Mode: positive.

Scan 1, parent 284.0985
- MAIN PEAKS, >20%: 69.0344 [C4H5O+], 70.0659, 81.0344 [C5H5O+], 85.0292 [C4H5O2+], 87.0449 [C4H7O2+], 97.0292 [C5H5O2+], 105.0188 [C3H5O4+], 109.0291 [C6H5O2+], 127.0396 [C6H7O3+], 138.0556, 145.0502 [C6H9O4+], 231.0510 [C9H11O7+], 249.0617 [C9H13O8+], 266.1394
- OTHER PEAKS, <20%: 72.0817, 84.0814, 87.0085 [C3H3O3+], 99.0449 [C5H7O2+], 109.0766, 110.0721, 118.0869, 123.0925, 136.0622, 139.0587, 195.1142, 199.1079, 267.0992, 267.1364
Result: Ion formula C9H18NO9+; adduct and structure open. (p = 1.00). tR 0.8 min.

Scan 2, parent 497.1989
- MAIN PEAKS, >20%: 84.0452 [C4H6NO+], 126.0555 [C6H8NO2+], 138.0554 [C7H8NO2+], 144.0660 [C6H10NO3+], 204.0873 [C8H14NO5+ HexNAc oxonium], 276.1089 [C11H18NO7+]
- OTHER PEAKS, <20%: 61.0292, 70.0658, 81.0345, 84.0814, 96.0452, 97.0289, 98.0607 [C5H8NO+], 109.0287, 127.0588, 130.0866, 139.0592, 168.0661 [C8H10NO3+], 169.0698, 186.0767 [C8H12NO4+], 187.0796, 205.0901, 222.0968, 277.1107, 294.1203, 479.1881, 480.1920
Result: (NAG)(NAM)-None, C19H32N2O13, [M+H]+, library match (level 2). SMILES CC(=O)NC1C(OC2C(CO)OC(O)C(NC(C)=O)C2OC(C)C(=O)O)OC(CO)C(O)C1O. tR 0.8 min.

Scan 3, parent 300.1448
- MAIN PEAKS, >20%: 70.0660 [C4H8N+], 150.0918 [C9H12NO+], 282.1345 [C14H20NO5+], 283.1357, 300.1466 [precursor]
- OTHER PEAKS, <20%: 72.0815 [C4H10N+], 81.0342 [C5H5O+], 84.0816 [C5H10N+], 87.0448 [C4H7O2+], 95.0610, 96.0817 [C6H10N+], 97.0291 [C5H5O2+], 98.0607 [C5H8NO+], 106.0657 [C7H8N+], 109.0292 [C6H5O2+], 112.1127 [C7H14N+], 116.0712 [C5H10NO2+], 122.0970 [C8H12N+], 134.0603 [C8H8NO+], 136.0763 [C8H10NO+], 138.0553 [C7H8NO2+], 138.0919 [C8H12NO+], 139.0869, 177.0665, 179.0815, 211.1082, 232.1191 [C10H18NO5+], 264.1263
Result: Likely formula C14H21NO6 ([M+H]+, ion C14H22NO6+). (p = 0.88). tR 0.9 min.

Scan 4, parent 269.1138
- MAIN PEAKS, >20%: 87.0448 [C4H7O2+], 108.0450 [C6H6NO+], 110.0720, 122.0716, 123.0446 [C7H7O2+], 124.0400 [C6H6NO2+], 126.0555 [C6H8NO2+], 130.0505 [C5H8NO3+], 138.0555 [C7H8NO2+], 147.0768 [C5H11N2O3+], 156.0773, 251.1023, 269.1154 [precursor]
- OTHER PEAKS, <20%: 70.0660 [C4H8N+], 71.0500 [C4H7O+], 81.0453 [C4H5N2+], 84.0452 [C4H6NO+], 84.0815 [C5H10N+], 85.0292 [C4H5O2+], 122.0606 [C7H8NO+], 131.0614 [C8H7N2+], 145.0502 [C6H9O4+], 149.0714 [C8H9N2O+], 154.0503 [C7H8NO3+], 179.1187 [C10H15N2O+], 191.0824 [C10H11N2O2+], 233.0922, 252.0876 [C12H14NO5+]
Result: Best ion formula, uncertain: C12H17N2O5+. (p = 0.79). tR 0.9 min.

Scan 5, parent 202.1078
- MAIN PEAKS, >20%: 142.0867 [C7H12NO2+], 202.1079 [precursor]
- OTHER PEAKS, <20%: 60.0453, 70.0660 [C4H8N+], 72.0816, 82.0661, 84.0817, 86.0973, 98.0607 [C5H8NO+], 100.0764 [C5H10NO+], 114.0556, 114.0919, 115.0872, 116.0711 [C5H10NO2+], 131.0819, 143.0905, 144.0663, 157.0975, 184.0971, 185.1293
Result: Ion formula C9H16NO4+; adduct and structure open. Likely class: Carboxylic acids and derivatives. (p = 1.00). tR 0.9 min.

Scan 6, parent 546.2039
- MAIN PEAKS, >20%: 69.0343 [C4H5O+], 85.0292 [C4H5O2+], 97.0292 [C5H5O2+], 109.0291 [C6H5O2+], 127.0396 [C6H7O3+], 145.0501 [C6H9O4+], 163.0606 [C6H11O5+], 187.0607 [C8H11O5+], 205.0713 [C8H13O6+]
- OTHER PEAKS, <20%: 61.0294 [C2H5O2+], 71.0497, 73.0293 [C3H5O2+], 81.0343 [C5H5O+], 84.0816, 87.0449, 91.0398 [C3H7O3+], 99.0448 [C5H7O2+], 128.0424, 129.1030, 162.0766 [C6H12NO4+], 188.0643, 206.0750, 325.1140 [C12H21O10+], 331.1038, 349.1138, 367.1235, 528.1957, 546.2056 [precursor]
Result: Likely formula C20H32O16 ([M+NH4]+, ion C20H36NO16+). (p = 0.93). tR 1.0 min.

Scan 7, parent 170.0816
- MAIN PEAKS, >20%: 124.0872, 134.0606 [C8H8NO+], 152.0711 [C8H10NO2+], 170.0816 [precursor]
- OTHER PEAKS, <20%: 70.0660 [C4H8N+], 72.0453 [C3H6NO+], 72.0817 [C4H10N+], 81.0340, 84.0452 [C4H6NO+], 84.0816 [C5H10N+], 85.0768, 86.0608 [C4H8NO+], 89.0717, 97.0292 [C5H5O2+], 100.0765 [C5H10NO+], 106.0654 [C7H8N+], 109.0767, 110.0605 [C6H8NO+], 111.0556, 124.0760 [C7H10NO+], 125.0241 [C6H5O3+], 125.0715, 126.0553 [C6H8NO2+], 130.0505 [C5H8NO3+], 135.0645, 142.0978, 153.0758, 153.1030
Result: Ion formula C8H12NO3+; adduct and structure open. (p = 1.00). tR 1.0 min.

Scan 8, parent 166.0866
- MAIN PEAKS, >20%: 85.0656 [C5H9O+], 125.0715, 166.0867 [precursor]
- OTHER PEAKS, <20%: 57.0707, 67.0552 [C5H7+], 69.0456, 70.0660 [C4H8N+], 83.0612, 84.0452 [C4H6NO+], 93.0455, 103.0760, 109.0516, 120.0815, 121.0656, 122.0607 [C7H8NO+], 123.0444, 123.0924, 124.0511, 124.0761, 131.0512, 137.0602 [C8H9O2+], 138.0919, 138.1029, 148.0761, 149.0476, 149.0616, 149.0720, 153.0410
Result: Likely formula C9H11NO2 ([M+H]+, ion C9H12NO2+). (p = 0.95). tR 1.0 min.

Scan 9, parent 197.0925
- MAIN PEAKS, >20%: 84.0816 [C5H10N+], 90.0556 [C3H8NO2+], 106.0658 [C7H8N+], 108.0450 [C6H6NO+], 120.0450 [C7H6NO+], 124.0399 [C6H6NO2+], 126.0555 [C6H8NO2+], 134.0605 [C8H8NO+], 136.0761 [C8H10NO+], 151.0870 [C8H11N2O+], 152.0711 [C8H10NO2+], 154.0867 [C8H12NO2+], 162.0555 [C9H8NO2+], 180.0660 [C9H10NO3+], 197.0933 [precursor]
- OTHER PEAKS, <20%: 79.0550 [C6H7+], 80.0503 [C5H6N+], 94.0659 [C6H8N+], 108.0814 [C7H10N+], 118.0658 [C8H8N+], 124.0764 [C7H10NO+], 137.0596 [C8H9O2+], 138.0558 [C7H8NO2+], 138.0918 [C8H12NO+], 139.0869 [C7H11N2O+], 153.1027 [C8H13N2O+], 154.0504 [C7H8NO3+], 179.0821 [C9H11N2O2+]
Result: Ion formula C9H13N2O3+; adduct and structure open. (p = 0.97). tR 1.0 min.

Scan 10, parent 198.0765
- MAIN PEAKS, >20%: 134.0605 [C8H8NO+], 162.0554 [C9H8NO2+], 180.0660 [C9H10NO3+], 198.0766 [precursor]
- OTHER PEAKS, <20%: 70.0660, 74.0972, 79.0550, 80.0501, 95.0611, 106.0658 [C7H8N+], 110.0607, 124.0399, 124.0764 [C7H10NO+], 135.0640, 152.0711 [C8H10NO2+], 153.0745, 163.0591, 180.1006, 181.0696, 181.0947
Result: Likely formula C9H11NO4 ([M+H]+, ion C9H12NO4+). (p = 0.96). tR 1.0 min.

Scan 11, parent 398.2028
- MAIN PEAKS, >20%: 85.0292 [C4H5O2+], 86.0972 [C5H12N+], 218.1393 [C10H20NO4+], 380.1926 [C16H30NO9+], 398.2029 [precursor]
- OTHER PEAKS, <20%: 57.0342, 57.0707, 61.0292, 69.0343 [C4H5O+], 73.0291, 74.0973, 81.0342, 84.0814, 87.0447, 97.0291 [C5H5O2+], 99.0445, 107.0499 [C7H7O+], 109.0289, 117.0373, 127.0397 [C6H7O3+], 152.1071, 200.1288 [C10H18NO3+], 202.0538, 219.1428, 220.0643, 236.1498, 345.1114, 381.1967
Result: Likely formula C16H31NO10 ([M+H]+, ion C16H32NO10+). Likely class: Organooxygen compounds. (p = 0.97). tR 1.0 min.

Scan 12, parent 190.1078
- MAIN PEAKS, >20%: 84.0451 [C4H6NO+], 87.0448 [C4H7O2+], 102.0556 [C4H8NO2+], 112.0763 [C6H10NO+], 130.0504 [C5H8NO3+], 130.0868 [C6H12NO2+], 144.1024 [C7H14NO2+], 190.1081 [precursor]
- OTHER PEAKS, <20%: 69.0343 [C4H5O+], 70.0659, 84.0815 [C5H10N+], 85.0485, 88.0765, 98.0608 [C5H8NO+], 98.0972, 104.0713 [C4H10NO2+], 113.0796, 116.0712 [C5H10NO2+], 126.0919 [C7H12NO+], 131.0541, 131.0904, 140.0709, 142.0867, 144.0658 [C6H10NO3+], 148.0609 [C5H10NO4+], 154.0867, 172.0615, 172.0974 [C8H14NO3+]
Result: Ion formula C8H16NO4+; adduct and structure open. Likely class: Carboxylic acids and derivatives. (p = 1.00). tR 1.0 min.

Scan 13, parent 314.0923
- MAIN PEAKS, >20%: 97.0292 [C5H5O2+], 136.0622 [C5H6N5+], 314.0925 [precursor]
- OTHER PEAKS, <20%: 98.0324, 137.0672, 143.0166 [C6H7O2S+], 161.0271, 164.0572 [C6H6N5O+], 164.0712, 178.0737 [C7H8N5O+], 179.0379, 296.0822, 296.1110, 297.1109, 297.1449
Result: C11H15N5O4S, [M+H]+: 5'-Deoxy-5'-(methylsulfinyl)adenosine or an isomer (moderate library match). CS(=O)CC1OC(n2cnc3c(N)ncnc32)C(O)C1O. tR 1.1 min.

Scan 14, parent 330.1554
- MAIN PEAKS, >20%: 107.0498 [C7H7O+], 206.1029 [C8H16NO5+], 312.1449, 330.1567 [precursor]
- OTHER PEAKS, <20%: 69.0343, 70.0660 [C4H8N+], 72.0816 [C4H10N+], 74.0610 [C3H8NO+], 81.0343 [C5H5O+], 84.0817 [C5H10N+], 85.0291, 86.0607 [C4H8NO+], 86.0971 [C5H12N+], 97.0291 [C5H5O2+], 98.0607, 98.9847, 108.0531, 126.0556, 127.0394 [C6H7O3+], 128.0713, 156.1388, 158.0815 [C7H12NO3+], 170.0817 [C8H12NO3+], 173.0448 [C7H9O5+], 188.0925 [C8H14NO4+], 224.1136 [C8H18NO6+], 294.1346 [C15H20NO5+], 313.1474
Result: Likely formula C15H23NO7 ([M+H]+, ion C15H24NO7+). (p = 0.98). tR 1.1 min.

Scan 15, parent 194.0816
- MAIN PEAKS, >20%: 69.0343 [C4H5O+], 86.0608 [C4H8NO+], 98.0608 [C5H8NO+], 109.0290 [C6H5O2+], 110.0606 [C6H8NO+], 194.0817 [precursor]
- OTHER PEAKS, <20%: 70.0377, 70.0660 [C4H8N+], 81.0343 [C5H5O+], 83.0136 [C4H3O2+], 87.0448, 87.0640, 96.0451, 110.0324, 111.0640, 120.0812 [C8H10N+], 125.0477, 126.0556 [C6H8NO2+], 130.0657 [C9H8N+], 131.0499, 138.0555 [C7H8NO2+], 138.0917, 148.0761 [C9H10NO+], 158.0605 [C10H8NO+], 159.0445 [C10H7O2+], 166.0868 [C9H12NO2+], 176.0711 [C10H10NO2+], 177.0746
Result: Ion formula C10H12NO3+; adduct and structure open. Possibly formed in the source. (p = 1.00). tR 1.1 min.

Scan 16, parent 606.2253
- MAIN PEAKS, >20%: 85.0292 [C4H5O2+], 97.0292 [C5H5O2+], 109.0290 [C6H5O2+], 127.0395 [C6H7O3+], 187.0607 [C8H11O5+], 205.0713 [C8H13O6+]
- OTHER PEAKS, <20%: 61.0292, 69.0343 [C4H5O+], 71.0499, 81.0343 [C5H5O+], 83.0135, 99.0449 [C5H7O2+], 110.0326, 128.0428, 139.0395, 145.0499 [C6H9O4+], 163.0607, 169.0496, 188.0639, 206.0746, 247.0829, 331.1043, 349.1150 [C14H21O10+], 367.1255, 391.1237, 392.1261, 553.1782
Result: Likely formula C22H36O18 ([M+NH4]+, ion C22H40NO18+). Likely class: Organooxygen compounds. (p = 0.99). tR 1.1 min.

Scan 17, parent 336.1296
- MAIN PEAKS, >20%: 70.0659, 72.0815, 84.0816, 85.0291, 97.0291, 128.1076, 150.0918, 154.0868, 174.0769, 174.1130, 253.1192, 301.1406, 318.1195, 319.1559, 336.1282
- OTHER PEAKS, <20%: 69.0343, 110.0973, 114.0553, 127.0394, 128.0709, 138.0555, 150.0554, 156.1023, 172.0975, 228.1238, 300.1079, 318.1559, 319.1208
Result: No confident match or formula. tR 1.1 min.

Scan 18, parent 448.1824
- MAIN PEAKS, >20%: 107.0498 [C7H7O+], 144.0660 [C6H10NO3+], 162.0766 [C6H12NO4+], 324.1299 [C12H22NO9+], 430.1728 [C19H28NO10+], 448.1816 [precursor]
- OTHER PEAKS, <20%: 70.0662 [C4H8N+], 72.0815 [C4H10N+], 84.0450 [C4H6NO+], 84.0816 [C5H10N+], 85.0293 [C4H5O2+], 96.0453 [C5H6NO+], 97.0292 [C5H5O2+], 104.0538, 108.0530, 110.0719, 115.0394 [C5H7O3+], 121.0655 [C8H9O+], 124.0761 [C7H10NO+], 126.0551 [C6H8NO2+], 127.0395 [C6H7O3+], 145.0497 [C6H9O4+], 204.0874 [C8H14NO5+], 268.1187 [C13H18NO5+], 306.1190, 325.1331, 342.1409 [C12H24NO10+], 431.1725
Result: Likely formula C19H29NO11 ([M+H]+, ion C19H30NO11+). (p = 0.99). tR 1.1 min.

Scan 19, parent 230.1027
- MAIN PEAKS, >20%: 86.0608 [C4H8NO+], 97.0291 [C5H5O2+], 98.0608 [C5H8NO+], 182.0817 [C9H12NO3+], 194.0818 [C10H12NO3+], 212.0923 [C10H14NO4+], 230.1031 [precursor]
- OTHER PEAKS, <20%: 69.0343 [C4H5O+], 70.0660 [C4H8N+], 81.0341, 87.0640, 98.0323, 99.0640, 109.0291 [C6H5O2+], 110.0604 [C6H8NO+], 123.0922, 125.0473, 127.0393, 142.0869, 143.0900, 148.0762, 166.0868, 176.0709 [C10H10NO2+], 183.0849, 195.0851, 202.0746, 213.0954, 213.1238
Result: Ion formula C10H16NO5+; adduct and structure open. (p = 1.00). tR 1.1 min.

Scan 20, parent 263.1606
- MAIN PEAKS, >20%: 154.0867 [C8H12NO2+], 172.0974 [C8H14NO3+], 263.1610 [precursor]
- OTHER PEAKS, <20%: 74.0607, 82.0659 [C5H8N+], 95.0612, 97.0290 [C5H5O2+], 101.0237, 101.0601, 110.0605 [C6H8NO+], 111.0445, 118.0869 [C5H12NO2+], 126.0918 [C7H12NO+], 155.0905, 173.1010, 174.1029, 200.0824, 200.1289, 202.0970, 228.1235, 245.1492, 246.0891, 246.1346 [C11H20NO5+], 247.1367
Result: Likely formula C11H22N2O5 ([M+H]+, ion C11H23N2O5+). (p = 0.86). tR 1.1 min.

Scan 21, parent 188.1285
- MAIN PEAKS, >20%: 112.0763 [C6H10NO+], 130.0868 [C6H12NO2+]
- OTHER PEAKS, <20%: 69.0344 [C4H5O+], 70.0660 [C4H8N+], 72.0814, 82.0655, 84.0450, 84.0815 [C5H10N+], 85.0292, 86.0607, 86.0970, 87.0448 [C4H7O2+], 100.0765 [C5H10NO+], 101.0603, 102.0556, 113.0796, 114.0556 [C5H8NO2+], 124.1123, 126.0918 [C7H12NO+], 128.0708 [C6H10NO2+], 131.0903, 142.0501, 142.0868, 142.1230 [C8H16NO+], 152.1079, 170.0814, 170.1179, 188.1287 [precursor]
Result: Likely formula C9H17NO3 ([M+H]+, ion C9H18NO3+). (p = 0.99). tR 1.1 min.

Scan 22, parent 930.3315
- MAIN PEAKS, >20%: 85.0292 [C4H5O2+], 97.0291 [C5H5O2+], 109.0290 [C6H5O2+], 127.0395 [C6H7O3+], 145.0500 [C6H9O4+], 163.0605 [C6H11O5+], 187.0607 [C8H11O5+], 205.0712 [C8H13O6+], 247.0820 [C10H15O7+], 349.1139
- OTHER PEAKS, <20%: 69.0343 [C4H5O+], 81.0343 [C5H5O+], 91.0397, 99.0448 [C5H7O2+], 128.0428, 139.0396, 169.0501 [C8H9O4+], 188.0641, 206.0748, 325.1141 [C12H21O10+], 331.1035 [C14H19O9+], 350.1180, 367.1252 [C14H23O11+], 391.1243, 409.1349, 511.1685 [C20H31O15+], 553.1785 [C22H33O16+], 715.2291
Result: Likely formula C34H56O28 ([M+NH4]+, ion C34H60NO28+). Likely class: Organooxygen compounds. (p = 0.93). tR 1.1 min.

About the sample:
Source: Cyrtopodium glutiniferum
MS platform: Q Exactive Plus
Preparation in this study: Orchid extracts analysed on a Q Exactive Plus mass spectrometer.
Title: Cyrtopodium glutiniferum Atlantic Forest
